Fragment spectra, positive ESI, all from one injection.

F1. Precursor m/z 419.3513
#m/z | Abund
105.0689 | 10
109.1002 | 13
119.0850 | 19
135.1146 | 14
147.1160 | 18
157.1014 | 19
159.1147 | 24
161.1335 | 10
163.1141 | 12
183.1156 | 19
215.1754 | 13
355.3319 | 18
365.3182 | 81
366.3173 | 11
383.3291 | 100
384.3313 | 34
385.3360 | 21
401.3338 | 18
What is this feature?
Composition C27H47O3+; not identified further. Class: Steroids and steroid derivatives. RT 553 s.
Peak assignments: 383.3291 = C27H43O+ loss of 2 H2O; 365.3182 = C27H41+ loss of 3 H2O; 183.1156 = C14H15+; 157.1014 = C12H13+; 147.1160 = C11H15+; 119.0850 = C9H11+; 109.1002 = C8H13+; 105.0689 = C8H9+

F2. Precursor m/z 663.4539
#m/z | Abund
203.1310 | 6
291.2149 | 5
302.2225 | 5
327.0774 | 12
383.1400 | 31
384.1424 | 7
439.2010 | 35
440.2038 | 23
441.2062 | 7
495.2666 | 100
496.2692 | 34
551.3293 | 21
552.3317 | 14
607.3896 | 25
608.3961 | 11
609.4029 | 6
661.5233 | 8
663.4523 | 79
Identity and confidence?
Neutral formula C42H63O4P ([M+H]+); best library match Tris(2,4-di-tert-butylphenyl)phosphate, SMILES CC(C)(C)c1ccc(OP(=O)(Oc2ccc(C(C)(C)C)cc2C(C)(C)C)Oc2ccc(C(C)(C)C)cc2C(C)(C)C)c(C(C)(C)C)c1. RT 703 s.
Peak assignments: 663.4523 = C42H64O4P+ precursor; 609.4029 = C38H58O4P+ loss of C4H6; 608.3961 = C38H57O4P+•; 607.3896 = C38H56O4P+ loss of C4H8; 552.3317 = C34H49O4P+•; 551.3293 = C34H48O4P+; 495.2666 = C30H40O4P+; 439.2010 = C26H32O4P+; 383.1400 = C22H24O4P+; 327.0774 = C18H16O4P+

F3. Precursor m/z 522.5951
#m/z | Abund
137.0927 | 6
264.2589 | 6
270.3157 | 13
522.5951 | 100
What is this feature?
Composition C36H76N+; not identified further. RT 682 s.
Peak assignments: 522.5951 = C36H76N+ precursor; 270.3157 = C18H40N+

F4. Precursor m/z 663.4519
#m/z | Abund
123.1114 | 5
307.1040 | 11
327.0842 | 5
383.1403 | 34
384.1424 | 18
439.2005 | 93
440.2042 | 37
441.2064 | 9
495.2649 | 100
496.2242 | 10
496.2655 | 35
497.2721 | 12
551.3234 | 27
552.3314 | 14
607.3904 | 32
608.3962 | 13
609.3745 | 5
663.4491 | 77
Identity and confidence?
Tris(2,4-di-tert-butylphenyl)phosphate, C42H63O4P, [M+H]+, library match (level 2). SMILES CC(C)(C)c1ccc(OP(=O)(Oc2ccc(C(C)(C)C)cc2C(C)(C)C)Oc2ccc(C(C)(C)C)cc2C(C)(C)C)c(C(C)(C)C)c1 Isomers are not excluded. RT 705 s.
Peak assignments: 663.4491 = C42H64O4P+ precursor; 607.3904 = C38H56O4P+ loss of C4H8; 495.2649 = C30H40O4P+; 439.2005 = C26H32O4P+; 383.1403 = C22H24O4P+

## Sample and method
Species: Alcyonacea (coral)
Acquired on: maXis 4G
Preparation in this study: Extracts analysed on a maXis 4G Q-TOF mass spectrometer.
Sample: material: coral extract; method: maXis 4G, LC-MS/MS
Project: SIO coral
